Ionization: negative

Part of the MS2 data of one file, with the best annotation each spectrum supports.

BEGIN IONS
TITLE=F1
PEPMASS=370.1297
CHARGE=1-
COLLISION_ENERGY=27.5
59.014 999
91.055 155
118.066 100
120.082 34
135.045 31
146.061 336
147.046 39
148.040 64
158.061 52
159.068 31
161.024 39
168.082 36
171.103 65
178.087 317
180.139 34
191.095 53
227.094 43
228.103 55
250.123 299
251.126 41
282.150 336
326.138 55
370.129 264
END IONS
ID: C20H20NO6-; most likely C20H21NO6 as [M-H]-. No structure assigned.
Peaks: 370.129 precursor | 282.150 C18H20NO2- loss of C2O4 | 250.123 C17H16NO- | 228.103 C14H14NO2- | 178.087 C10H12NO2- | 158.061 C10H8NO- | 148.040 C8H6NO2- | 146.061 C9H8NO- | 118.066 C8H8N- | 91.055 C7H7- | 59.014 C2H3O2-

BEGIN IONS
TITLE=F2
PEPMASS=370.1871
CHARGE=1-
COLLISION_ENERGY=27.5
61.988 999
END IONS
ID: Ion formula C18H28NO7-; adduct and structure open.

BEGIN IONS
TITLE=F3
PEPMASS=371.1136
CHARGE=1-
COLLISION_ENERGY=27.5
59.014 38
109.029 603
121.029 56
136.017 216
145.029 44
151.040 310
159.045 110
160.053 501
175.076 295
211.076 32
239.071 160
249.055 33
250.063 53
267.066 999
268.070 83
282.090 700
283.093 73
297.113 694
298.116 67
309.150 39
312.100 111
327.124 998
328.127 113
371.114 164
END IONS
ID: C20H19O7-; most likely C20H20O7 as [M-H]-. No structure assigned.
Possible structures for C20H20O7 [M-H]- (probability): COc1cc(C2OC(=O)C3C(c4ccc(O)c(OC)c4)OCC23)ccc1O 43% | COc1cc(C2OC(c3ccc(O)c(OC)c3)C3C(=O)OCC23)ccc1O 8% | COc1cc(C=C2C(=O)OC(c3ccc(O)c(OC)c3)C2CO)ccc1O 3% | something else 46%
Peaks: 371.114 precursor | 327.124 C19H19O5- loss of CO2 | 297.113 C18H17O4- loss of C2H2O3 | 282.090 C17H14O4-• | 267.066 C16H11O4- | 239.071 C15H11O3- | 175.076 C11H11O2- | 160.053 C10H8O2-• | 159.045 C10H7O2- | 151.040 C8H7O3- | 145.029 C9H5O2- | 136.017 C7H4O3-• | 121.029 C7H5O2- | 109.029 C6H5O2-

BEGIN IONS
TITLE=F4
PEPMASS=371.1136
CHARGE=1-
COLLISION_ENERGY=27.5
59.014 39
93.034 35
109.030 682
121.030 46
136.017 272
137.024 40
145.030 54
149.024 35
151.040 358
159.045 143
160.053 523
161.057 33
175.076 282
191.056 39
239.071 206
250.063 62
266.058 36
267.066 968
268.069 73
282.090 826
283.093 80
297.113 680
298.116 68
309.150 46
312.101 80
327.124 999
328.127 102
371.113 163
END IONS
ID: C20H19O7-; most likely C20H20O7 as [M-H]-. No structure assigned.
Possible structures for C20H20O7 [M-H]- (probability): COc1cc(C2OC(=O)C3C(c4ccc(O)c(OC)c4)OCC23)ccc1O 43% | COc1cc(C2OC(c3ccc(O)c(OC)c3)C3C(=O)OCC23)ccc1O 8% | COc1cc(C=C2C(=O)OC(c3ccc(O)c(OC)c3)C2CO)ccc1O 3% | something else 46%
Peaks: 371.113 precursor | 327.124 C19H19O5- loss of CO2 | 297.113 C18H17O4- loss of C2H2O3 | 282.090 C17H14O4-• | 267.066 C16H11O4- | 239.071 C15H11O3- | 175.076 C11H11O2- | 160.053 C10H8O2-• | 159.045 C10H7O2- | 151.040 C8H7O3- | 145.030 C9H5O2- | 137.024 C7H5O3- | 136.017 C7H4O3-• | 121.030 C7H5O2- | 109.030 C6H5O2-

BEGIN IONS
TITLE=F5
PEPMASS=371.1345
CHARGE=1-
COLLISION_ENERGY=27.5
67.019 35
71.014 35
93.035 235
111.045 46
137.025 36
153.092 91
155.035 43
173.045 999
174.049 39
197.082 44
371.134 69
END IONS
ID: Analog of 4-Feruloylquinic acid (COc1cc(C=CC(=O)OC2C(O)CC(O)(C(=O)O)CC2O)ccc1O); mass difference +4.0313, +H4. Ion C17H23O9-, neutral C17H24O9. Probably four more hydrogens; the site is not known. The formula is firmer than the structure.
Peaks: 371.134 precursor | 197.082 C10H13O4- | 173.045 C7H9O5- | 155.035 C7H7O4- | 153.092 C9H13O2- | 137.025 C7H5O3- | 111.045 C6H7O2- | 93.035 C6H5O- | 71.014 C3H3O2- | 67.019 C4H3O-

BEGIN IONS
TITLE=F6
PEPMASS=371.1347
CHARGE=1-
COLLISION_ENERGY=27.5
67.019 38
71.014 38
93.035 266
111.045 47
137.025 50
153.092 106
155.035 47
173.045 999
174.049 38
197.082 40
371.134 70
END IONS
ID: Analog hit: 4-Feruloylquinic acid | COc1cc(C=CC(=O)OC2C(O)CC(O)(C(=O)O)CC2O)ccc1O | [M-H]- | delta +4.0313 | +H4. So [M-H]- of C17H24O9. Likely change: four more hydrogens. The link is tentative.
Peaks: 371.134 precursor | 197.082 C10H13O4- | 173.045 C7H9O5- | 155.035 C7H7O4- | 153.092 C9H13O2- | 137.025 C7H5O3- | 111.045 C6H7O2- | 93.035 C6H5O- | 71.014 C3H3O2- | 67.019 C4H3O-

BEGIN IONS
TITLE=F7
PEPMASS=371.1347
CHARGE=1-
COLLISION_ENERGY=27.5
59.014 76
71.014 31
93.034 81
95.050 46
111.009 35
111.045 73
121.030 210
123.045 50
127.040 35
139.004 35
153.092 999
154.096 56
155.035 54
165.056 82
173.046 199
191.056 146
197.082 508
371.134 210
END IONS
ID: C17H23O9-; most likely C17H24O9 as [M-H]-. No structure assigned.
Peaks: 371.134 precursor | 197.082 C10H13O4- | 191.056 C7H11O6- | 173.046 C7H9O5- | 165.056 C9H9O3- | 155.035 C7H7O4- | 153.092 C9H13O2- | 123.045 C7H7O2- | 121.030 C7H5O2- | 111.045 C6H7O2- | 95.050 C6H7O- | 93.034 C6H5O- | 59.014 C2H3O2-

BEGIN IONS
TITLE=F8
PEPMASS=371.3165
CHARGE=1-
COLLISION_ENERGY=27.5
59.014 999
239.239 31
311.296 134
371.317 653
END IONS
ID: Ion formula C22H43O4-; adduct and structure open. Likely class: Fatty Acyls.
Peaks: 371.317 precursor | 311.296 C20H39O2- loss of C2H4O2 | 59.014 C2H3O2-

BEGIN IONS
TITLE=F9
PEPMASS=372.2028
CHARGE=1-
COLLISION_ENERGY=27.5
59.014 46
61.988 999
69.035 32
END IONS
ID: Ion formula C18H30NO7-; adduct and structure open.
Peaks: 59.014 C2H3O2-

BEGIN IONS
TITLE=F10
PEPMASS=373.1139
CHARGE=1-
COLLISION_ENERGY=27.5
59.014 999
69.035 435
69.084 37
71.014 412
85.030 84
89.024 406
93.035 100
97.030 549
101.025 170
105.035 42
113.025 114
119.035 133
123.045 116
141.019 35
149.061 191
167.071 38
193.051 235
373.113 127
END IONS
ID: C16H21O10-; most likely C16H22O10 as [M-H]-. No structure assigned. Likely class: Organooxygen compounds.
Possible structures for C16H22O10 [M-H]- (probability): Secologanic acid, C=CC1C(OC2OC(CO)C(O)C(O)C2O)OC=C2C(=O)OC(O)CC21 8% | Secologanate, C=CC1C(OC2OC(CO)C(O)C(O)C2O)OC=C(C(=O)O)C1CC=O 4% | something else 88%
Peaks: 373.113 precursor | 193.051 C10H9O4- | 149.061 C9H9O2- | 123.045 C7H7O2- | 119.035 C4H7O4- | 113.025 C5H5O3- | 105.035 C7H5O- | 101.025 C4H5O3- | 97.030 C5H5O2- | 93.035 C6H5O- | 89.024 C3H5O3- | 85.030 C4H5O2- | 71.014 C3H3O2- | 69.035 C4H5O- | 59.014 C2H3O2-

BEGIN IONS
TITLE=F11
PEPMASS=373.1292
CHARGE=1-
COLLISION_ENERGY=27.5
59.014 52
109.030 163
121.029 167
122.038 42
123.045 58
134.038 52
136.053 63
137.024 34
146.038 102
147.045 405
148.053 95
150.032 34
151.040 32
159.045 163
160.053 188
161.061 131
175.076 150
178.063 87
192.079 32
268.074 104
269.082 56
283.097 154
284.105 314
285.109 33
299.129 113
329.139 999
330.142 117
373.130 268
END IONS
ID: C20H21O7-; most likely C20H22O7 as [M-H]-. No structure assigned.
Possible structures for C20H22O7 [M-H]- (probability): lariciresinoic acid, COc1cc(CC2COC(c3ccc(O)c(OC)c3)C2C(=O)O)ccc1O 14% | isohydroxymatairesinol, COc1cc(CC2C(=O)OC(c3ccc(O)c(OC)c3)C2CO)ccc1O 5% | something else 81%
Peaks: 373.130 precursor | 329.139 C19H21O5- loss of CO2 | 299.129 C18H19O4- loss of C2H2O3 | 283.097 C17H15O4- loss of C3H6O3 | 269.082 C16H13O4- | 268.074 C16H12O4-• | 175.076 C11H11O2- | 161.061 C10H9O2- | 160.053 C10H8O2-• | 159.045 C10H7O2- | 147.045 C9H7O2- | 146.038 C9H6O2-• | 123.045 C7H7O2- | 121.029 C7H5O2- | 109.030 C6H5O2- | 59.014 C2H3O2-

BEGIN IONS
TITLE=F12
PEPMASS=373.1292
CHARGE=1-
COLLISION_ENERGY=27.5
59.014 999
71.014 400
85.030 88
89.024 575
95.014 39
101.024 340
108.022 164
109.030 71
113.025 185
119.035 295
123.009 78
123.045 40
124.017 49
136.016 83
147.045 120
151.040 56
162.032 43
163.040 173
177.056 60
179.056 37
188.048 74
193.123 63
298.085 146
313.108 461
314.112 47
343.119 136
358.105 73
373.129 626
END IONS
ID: Ion formula C20H21O7-; adduct and structure open.
Peaks: 373.129 precursor | 343.119 C19H19O6- loss of CH2O | 313.108 C18H17O5- loss of C2H4O2 | 298.085 C17H14O5-• | 193.123 C12H17O2- | 177.056 C10H9O3- | 163.040 C9H7O3- | 151.040 C8H7O3- | 147.045 C9H7O2- | 123.045 C7H7O2- | 119.035 C4H7O4- | 113.025 C5H5O3- | 109.030 C6H5O2- | 108.022 C6H4O2-• | 101.024 C4H5O3- | 89.024 C3H5O3- | 85.030 C4H5O2- | 71.014 C3H3O2- | 59.014 C2H3O2-

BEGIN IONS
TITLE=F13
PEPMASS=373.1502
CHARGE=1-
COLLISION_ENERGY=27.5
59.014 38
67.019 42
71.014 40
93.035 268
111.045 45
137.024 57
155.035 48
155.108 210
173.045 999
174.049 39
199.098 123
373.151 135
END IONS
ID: Ion formula C17H25O9-; adduct and structure open. Likely class: Organooxygen compounds.
Peaks: 373.151 precursor | 199.098 C10H15O4- | 173.045 C7H9O5- | 155.108 C9H15O2- | 155.035 C7H7O4- | 137.024 C7H5O3- | 111.045 C6H7O2- | 93.035 C6H5O- | 71.014 C3H3O2- | 67.019 C4H3O-

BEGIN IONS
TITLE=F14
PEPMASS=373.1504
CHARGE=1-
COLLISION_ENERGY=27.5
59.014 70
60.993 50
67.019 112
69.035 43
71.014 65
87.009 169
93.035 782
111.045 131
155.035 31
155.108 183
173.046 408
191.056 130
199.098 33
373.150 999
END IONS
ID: C17H25O9-; most likely C17H26O9 as [M-H]-. No structure assigned.
Peaks: 373.150 precursor | 199.098 C10H15O4- | 191.056 C7H11O6- | 173.046 C7H9O5- | 155.108 C9H15O2- | 111.045 C6H7O2- | 93.035 C6H5O- | 87.009 C3H3O3- | 71.014 C3H3O2- | 69.035 C4H5O- | 67.019 C4H3O- | 60.993 CHO3- | 59.014 C2H3O2-

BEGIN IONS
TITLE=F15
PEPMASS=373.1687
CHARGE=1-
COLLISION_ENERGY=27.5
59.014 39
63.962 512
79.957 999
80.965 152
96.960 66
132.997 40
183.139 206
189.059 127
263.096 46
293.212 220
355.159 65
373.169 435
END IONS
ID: C18H29O6S-; most likely C18H30O6S as [M-H]-. No structure assigned.
Peaks: 373.169 precursor | 355.159 C18H27O5S- loss of H2O | 293.212 C18H29O3- loss of SO3 | 263.096 C11H19O5S- | 189.059 C8H13O3S- | 183.139 C11H19O2- | 132.997 C4H5O3S- | 96.960 HO4S- | 80.965 HO3S-

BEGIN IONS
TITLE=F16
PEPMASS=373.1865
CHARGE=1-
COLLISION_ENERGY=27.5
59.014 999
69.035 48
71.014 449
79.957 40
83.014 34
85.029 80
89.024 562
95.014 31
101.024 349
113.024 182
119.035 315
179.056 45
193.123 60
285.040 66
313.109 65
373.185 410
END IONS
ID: 2-[2-[(Z)-pent-2-enyl]-3-[3,4,5-trihydroxy-6-(hydroxymethyl)oxan-2-yl]oxycyclopentyl]acetic acid, C18H30O8, [M-H]-, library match (level 2). SMILES CCC=CCC1C(CC(=O)O)CCC1OC1OC(CO)C(O)C(O)C1O A positional isomer or stereoisomer could give the same spectrum.
Peaks: 373.185 precursor | 193.123 C12H17O2- | 119.035 C4H7O4- | 113.024 C5H5O3- | 101.024 C4H5O3- | 95.014 C5H3O2- | 89.024 C3H5O3- | 85.029 C4H5O2- | 83.014 C4H3O2- | 71.014 C3H3O2- | 59.014 C2H3O2-

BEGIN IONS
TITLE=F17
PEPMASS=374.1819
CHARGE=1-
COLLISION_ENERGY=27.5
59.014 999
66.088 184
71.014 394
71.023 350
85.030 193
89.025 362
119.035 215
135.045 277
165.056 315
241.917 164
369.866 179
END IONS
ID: Ion formula C17H28NO8-; adduct and structure open.
Peaks: 165.056 C9H9O3- | 135.045 C8H7O2- | 119.035 C4H7O4- | 89.025 C3H5O3- | 85.030 C4H5O2- | 71.014 C3H3O2- | 59.014 C2H3O2-

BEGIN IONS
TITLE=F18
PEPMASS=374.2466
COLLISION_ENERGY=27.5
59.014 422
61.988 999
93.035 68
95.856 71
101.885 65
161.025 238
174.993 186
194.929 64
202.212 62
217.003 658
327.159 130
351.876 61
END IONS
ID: Not annotated.

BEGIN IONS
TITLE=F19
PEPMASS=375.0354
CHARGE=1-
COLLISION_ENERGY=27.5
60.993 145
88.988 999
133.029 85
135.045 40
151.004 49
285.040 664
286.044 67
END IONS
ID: Tentative composition C17H11O10-.
Peaks: 285.040 C15H9O6- loss of C2H2O4 | 133.029 C8H5O2- | 88.988 C2HO4- | 60.993 CHO3-

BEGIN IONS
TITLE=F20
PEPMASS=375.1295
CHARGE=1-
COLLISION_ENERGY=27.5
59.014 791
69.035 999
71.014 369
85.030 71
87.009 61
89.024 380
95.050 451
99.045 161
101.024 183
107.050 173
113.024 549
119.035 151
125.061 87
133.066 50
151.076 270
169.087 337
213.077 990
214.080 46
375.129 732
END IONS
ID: C16H23O10-; most likely C16H24O10 as [M-H]-. No structure assigned. Likely class: Prenol lipids.
Possible structures for C16H24O10 [M-H]- (probability): loganic acid, CC1C(O)CC2C(C(=O)O)=COC(OC3OC(CO)C(O)C(O)C3O)C21 30% | Demethylsecologanol, C=CC1C(OC2OC(CO)C(O)C(O)C2O)OC=C(C(=O)O)C1CCO 9% | Adoxosidic acid, O=C(O)C1=COC(OC2OC(CO)C(O)C(O)C2O)C2C(CO)CCC12 4% | something else 57%
Peaks: 375.129 precursor | 213.077 C10H13O5- | 169.087 C9H13O3- | 151.076 C9H11O2- | 133.066 C9H9O- | 125.061 C7H9O2- | 119.035 C4H7O4- | 113.024 C5H5O3- | 107.050 C7H7O- | 101.024 C4H5O3- | 99.045 C5H7O2- | 95.050 C6H7O- | 89.024 C3H5O3- | 87.009 C3H3O3- | 85.030 C4H5O2- | 71.014 C3H3O2- | 69.035 C4H5O- | 59.014 C2H3O2-

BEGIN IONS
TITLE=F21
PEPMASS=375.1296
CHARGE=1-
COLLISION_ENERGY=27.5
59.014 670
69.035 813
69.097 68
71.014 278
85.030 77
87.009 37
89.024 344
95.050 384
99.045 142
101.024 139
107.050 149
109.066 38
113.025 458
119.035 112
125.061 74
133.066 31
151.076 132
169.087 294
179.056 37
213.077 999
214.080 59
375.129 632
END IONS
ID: C16H23O10-; most likely C16H24O10 as [M-H]-. No structure assigned. Likely class: Prenol lipids.
Possible structures for C16H24O10 [M-H]- (probability): loganic acid, CC1C(O)CC2C(C(=O)O)=COC(OC3OC(CO)C(O)C(O)C3O)C21 30% | Demethylsecologanol, C=CC1C(OC2OC(CO)C(O)C(O)C2O)OC=C(C(=O)O)C1CCO 9% | Adoxosidic acid, O=C(O)C1=COC(OC2OC(CO)C(O)C(O)C2O)C2C(CO)CCC12 4% | something else 57%
Peaks: 375.129 precursor | 213.077 C10H13O5- | 169.087 C9H13O3- | 151.076 C9H11O2- | 125.061 C7H9O2- | 119.035 C4H7O4- | 113.025 C5H5O3- | 107.050 C7H7O- | 101.024 C4H5O3- | 99.045 C5H7O2- | 95.050 C6H7O- | 89.024 C3H5O3- | 85.030 C4H5O2- | 71.014 C3H3O2- | 69.035 C4H5O- | 59.014 C2H3O2-

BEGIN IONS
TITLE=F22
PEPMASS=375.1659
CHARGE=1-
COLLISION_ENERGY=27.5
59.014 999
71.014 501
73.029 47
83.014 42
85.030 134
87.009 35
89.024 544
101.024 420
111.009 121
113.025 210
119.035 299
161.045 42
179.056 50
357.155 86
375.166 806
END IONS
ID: Level 3: related to the [M-H]- ion of a known compound, CC1=C(COC2OC(CO)C(O)C(O)C2O)C(C(CO)C(=O)O)CC1, with +CH2 (+14.0157 Da). Formula C17H28O9, [M-H]-. Most simply one more CH2 (methylated form or homolog), position undetermined.
Peaks: 375.166 precursor | 357.155 C17H25O8- loss of H2O | 179.056 C6H11O6- | 161.045 C6H9O5- | 119.035 C4H7O4- | 113.025 C5H5O3- | 101.024 C4H5O3- | 89.024 C3H5O3- | 87.009 C3H3O3- | 85.030 C4H5O2- | 83.014 C4H3O2- | 73.029 C3H5O2- | 71.014 C3H3O2- | 59.014 C2H3O2-
